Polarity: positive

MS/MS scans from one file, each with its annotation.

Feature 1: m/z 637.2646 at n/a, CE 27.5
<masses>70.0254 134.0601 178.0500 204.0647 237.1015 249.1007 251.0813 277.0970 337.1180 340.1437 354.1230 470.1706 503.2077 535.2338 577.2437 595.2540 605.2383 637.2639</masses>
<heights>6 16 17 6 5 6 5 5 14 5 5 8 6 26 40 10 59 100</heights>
<label>"" "C8H8NO+" "C9H8NO3+" "C11H10NO3+" "C15H13N2O+" "" "C15H11N2O2+" "C17H13N2O2+" "C19H17N2O4+" "C22H18N3O+" "C22H16N3O2+" "C27H24N3O5+" "" "C32H31N4O4+" "C34H33N4O5+ (C2H4O2 lost)" "C34H35N4O6+ (C2H2O lost)" "C35H33N4O6+ (CH4O lost)" "C36H37N4O7+ precursor"</label>
Best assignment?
Ion C36H37N4O7+, likely [M+H]+ of C36H36N4O7; structure open. Likely class: Tetrapyrroles and derivatives. Confidence 0.95.

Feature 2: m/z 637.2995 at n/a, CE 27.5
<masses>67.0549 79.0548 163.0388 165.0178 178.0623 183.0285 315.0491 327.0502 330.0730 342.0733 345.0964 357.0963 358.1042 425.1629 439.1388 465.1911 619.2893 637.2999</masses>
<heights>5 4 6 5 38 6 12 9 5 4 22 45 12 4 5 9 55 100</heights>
<label>"C5H7+" "C6H7+" "C9H7O3+" "C8H5O4+" "C10H10O3+•" "C8H7O5+" "C16H11O7+" "C17H11O7+" "" "" "C18H17O7+" "C19H17O7+" "C19H18O7+•" "" "C24H23O8+" "C27H29O7+" "C36H43O9+ (H2O lost)" "C36H45O10+ precursor"</label>
Annotation?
Ion C36H45O10+, likely [M+H]+ of C36H44O10; structure open. Confidence 0.75.

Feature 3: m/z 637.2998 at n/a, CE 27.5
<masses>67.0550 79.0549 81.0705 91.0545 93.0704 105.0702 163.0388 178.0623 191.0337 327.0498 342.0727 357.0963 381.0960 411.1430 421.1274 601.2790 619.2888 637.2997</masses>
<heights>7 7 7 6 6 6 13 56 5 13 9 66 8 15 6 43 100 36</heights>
<label>"C5H7+" "C6H7+" "C6H9+" "C7H7+" "C7H9+" "C8H9+" "C9H7O3+" "C10H10O3+•" "C10H7O4+" "C17H11O7+" "" "C19H17O7+" "C21H17O7+" "C23H23O7+" "C24H21O7+" "C36H41O8+ (2 H2O lost)" "C36H43O9+ (H2O lost)" "C36H45O10+ precursor"</label>
What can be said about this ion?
Ion C36H45O10+, likely [M+H]+ of C36H44O10; structure open. Confidence 0.75.

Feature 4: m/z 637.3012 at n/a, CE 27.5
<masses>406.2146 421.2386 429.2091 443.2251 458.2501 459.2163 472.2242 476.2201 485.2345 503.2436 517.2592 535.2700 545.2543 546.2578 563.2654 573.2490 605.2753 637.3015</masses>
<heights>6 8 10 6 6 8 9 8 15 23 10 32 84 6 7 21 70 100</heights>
<label>"" "" "C31H27NO+•" "" "" "" "" "" "C32H29N4O+" "" "" "C33H35N4O3+" "C34H33N4O3+ (C3H8O3 lost)" "" "C34H35N4O4+ (C3H6O2 lost)" "C35H33N4O4+ (C2H8O2 lost)" "C36H37N4O5+ (CH4O lost)" "C37H41N4O6+ precursor"</label>
Annotation?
Ion C37H41N4O6+, likely [M+H]+ of C37H40N4O6; structure open. Likely class: Tetrapyrroles and derivatives. Confidence 0.97.
Chance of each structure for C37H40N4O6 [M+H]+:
  0.23 C=Cc1c(C)c2cc3[nH]c(cc4nc(c(CC(=O)OC)c5nc(cc1[nH]2)C(C)=C5C(=O)OC)C(CCC(=O)OC)C4C)c(C)c3C=C
  0.77 none of these

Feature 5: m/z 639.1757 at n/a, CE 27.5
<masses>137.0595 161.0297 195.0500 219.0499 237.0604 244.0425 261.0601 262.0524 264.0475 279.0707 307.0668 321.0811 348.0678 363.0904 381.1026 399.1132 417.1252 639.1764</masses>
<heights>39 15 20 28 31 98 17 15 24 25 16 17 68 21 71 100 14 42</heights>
<label>"C8H9O2+" "" "C6H11O7+" "C8H11O7+" "C8H13O8+" "" "C10H13O8+" "" "C9H12O9+•" "C10H15O9+" "C11H15O10+" "C12H17O10+" "C13H16O11+•" "" "C14H21O12+" "C14H23O13+" "C14H25O14+" "C25H35O19+ precursor"</label>
Best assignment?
Best formula C25H34O19 as [M+H]+; not identified further.
